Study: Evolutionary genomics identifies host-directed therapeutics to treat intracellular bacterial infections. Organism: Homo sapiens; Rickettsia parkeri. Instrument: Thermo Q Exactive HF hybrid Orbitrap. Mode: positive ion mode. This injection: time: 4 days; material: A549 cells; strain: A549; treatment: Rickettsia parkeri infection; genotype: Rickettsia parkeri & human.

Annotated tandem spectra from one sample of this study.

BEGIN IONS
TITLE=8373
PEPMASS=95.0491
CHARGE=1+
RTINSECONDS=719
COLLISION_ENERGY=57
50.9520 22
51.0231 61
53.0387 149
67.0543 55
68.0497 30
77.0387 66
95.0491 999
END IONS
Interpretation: Composition C6H7O+; not identified further. May be an in-source fragment. Confidence 1.00.
Peaks: m/z 51.0231 C4H3+ | m/z 53.0387 C4H5+ | m/z 67.0543 C5H7+ | m/z 77.0387 C6H5+ | m/z 95.0491 precursor

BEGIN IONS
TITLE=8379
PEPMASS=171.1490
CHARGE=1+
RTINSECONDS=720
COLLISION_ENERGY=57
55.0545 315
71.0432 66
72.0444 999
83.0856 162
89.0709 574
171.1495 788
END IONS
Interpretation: C9H19N2O+; most likely C9H18N2O as [M+H]+. No structure assigned. Confidence 0.98.
Peaks: m/z 55.0545 C4H7+ | m/z 72.0444 C3H6NO+ | m/z 83.0856 C6H11+ | m/z 89.0709 C3H9N2O+ | m/z 171.1495 precursor
Chance of each structure for C9H18N2O [M+H]+: 3-Cyclohexyl-1,1-dimethylurea, CN(C)C(=O)NC1CCCCC1: 0.29 | something else: 0.71

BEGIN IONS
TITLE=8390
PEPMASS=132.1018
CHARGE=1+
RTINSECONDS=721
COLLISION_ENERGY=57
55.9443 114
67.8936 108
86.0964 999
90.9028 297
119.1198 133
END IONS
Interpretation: C6H14NO2+; most likely C6H13NO2 as [M+H]+. No structure assigned. Class: Carboxylic acids and derivatives. Confidence 0.90.
Peaks: m/z 86.0964 C5H12N+
Chance of each structure for C6H13NO2 [M+H]+: Isoleucine, CCC(C)C(N)C(=O)O: 0.27 | Leucine, CC(C)CC(N)C(=O)O: 0.04 | something else: 0.69

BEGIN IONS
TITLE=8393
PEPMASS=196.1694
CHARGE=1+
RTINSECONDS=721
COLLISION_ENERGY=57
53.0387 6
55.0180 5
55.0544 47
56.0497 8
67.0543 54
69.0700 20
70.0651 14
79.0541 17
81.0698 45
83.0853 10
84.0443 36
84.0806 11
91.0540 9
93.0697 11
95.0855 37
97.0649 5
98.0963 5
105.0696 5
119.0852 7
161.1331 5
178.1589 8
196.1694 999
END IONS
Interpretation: C12H22NO+; most likely C12H21NO as [M+H]+. No structure assigned. Confidence 0.75.
Peaks: m/z 53.0387 C4H5+ | m/z 55.0180 C3H3O+ | m/z 55.0544 C4H7+ | m/z 56.0497 C3H6N+ | m/z 67.0543 C5H7+ | m/z 69.0700 C5H9+ | m/z 70.0651 C4H8N+ | m/z 79.0541 C6H7+ | m/z 81.0698 C6H9+ | m/z 83.0853 C6H11+ | m/z 84.0443 C4H6NO+ | m/z 84.0806 C5H10N+ | m/z 91.0540 C7H7+ | m/z 93.0697 C7H9+ | m/z 95.0855 C7H11+ | m/z 97.0649 C6H9O+ | m/z 98.0963 C6H12N+ | m/z 105.0696 C8H9+ | m/z 119.0852 C9H11+ | m/z 161.1331 C12H17+ | m/z 178.1589 C12H20N+ | m/z 196.1694 precursor
Chance of each structure for C12H21NO [M+H]+: 5-[(E)-oct-1-enyl]pyrrolidin-2-one, CCCCCCC=CC1CCC(=O)N1: 0.16 | something else: 0.84

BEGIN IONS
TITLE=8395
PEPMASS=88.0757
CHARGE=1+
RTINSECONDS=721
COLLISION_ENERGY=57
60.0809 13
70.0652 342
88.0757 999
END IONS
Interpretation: C4H10NO+; most likely C4H9NO as [M+H]+. No structure assigned. Confidence 0.96.
Peaks: m/z 70.0652 C4H8N+ | m/z 88.0757 precursor
Chance of each structure for C4H9NO [M+H]+: Isobutyramide, CC(C)C(N)=O: 0.05 | 2-(1-Aziridinyl)ethanol, OCCN1CC1: 0.05 | pyrrolidin-3-ol, OC1CCNC1: 0.03 | something else: 0.87

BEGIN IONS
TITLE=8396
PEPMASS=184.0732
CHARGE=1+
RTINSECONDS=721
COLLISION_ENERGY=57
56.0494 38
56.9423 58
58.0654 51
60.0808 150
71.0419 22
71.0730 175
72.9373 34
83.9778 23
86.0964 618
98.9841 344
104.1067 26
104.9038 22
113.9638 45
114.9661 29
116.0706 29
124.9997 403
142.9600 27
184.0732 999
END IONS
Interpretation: Composition C5H15NO4P+; not identified further. Confidence 1.00.
Peaks: m/z 56.0494 C3H6N+ | m/z 58.0654 C3H8N+ | m/z 60.0808 C3H10N+ | m/z 86.0964 C5H12N+ | m/z 98.9841 H4O4P+ | m/z 104.1067 C5H14NO+ | m/z 124.9997 C2H6O4P+ | m/z 184.0732 precursor

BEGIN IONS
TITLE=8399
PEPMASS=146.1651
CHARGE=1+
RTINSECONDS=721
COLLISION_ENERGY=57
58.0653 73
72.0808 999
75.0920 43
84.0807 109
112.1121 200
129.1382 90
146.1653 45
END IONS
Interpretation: [M+H]+ of spermidine (C7H19N3); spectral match. NCCCCNCCCN.
Peaks: m/z 58.0653 C3H8N+ | m/z 72.0808 C4H10N+ from *CCCCN | m/z 75.0920 C3H11N2+ | m/z 129.1382 C7H17N2+ | m/z 146.1653 precursor

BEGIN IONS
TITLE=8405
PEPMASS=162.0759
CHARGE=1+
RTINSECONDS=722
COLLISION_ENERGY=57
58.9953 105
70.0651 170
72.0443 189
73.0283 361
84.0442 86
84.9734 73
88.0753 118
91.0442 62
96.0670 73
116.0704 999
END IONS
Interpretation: C6H12NO4+; most likely C6H11NO4 as [M+H]+. No structure assigned. Confidence 0.95.
Peaks: m/z 70.0651 C4H8N+ | m/z 72.0443 C3H6NO+ | m/z 73.0283 C3H5O2+ | m/z 84.0442 C4H6NO+ | m/z 88.0753 C4H10NO+ | m/z 116.0704 C5H10NO2+

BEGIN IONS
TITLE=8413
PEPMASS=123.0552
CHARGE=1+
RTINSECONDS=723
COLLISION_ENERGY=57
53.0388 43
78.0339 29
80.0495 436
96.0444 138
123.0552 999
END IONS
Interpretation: C6H6N2O, seen as [M+H]+. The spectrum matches Nicotinamide, N=C(O)c1cccnc1 (MSI level 2).
Peaks: m/z 53.0388 C4H5+ | m/z 78.0339 C5H4N+ | m/z 80.0495 C5H6N+ | m/z 96.0444 C5H6NO+ | m/z 123.0552 precursor
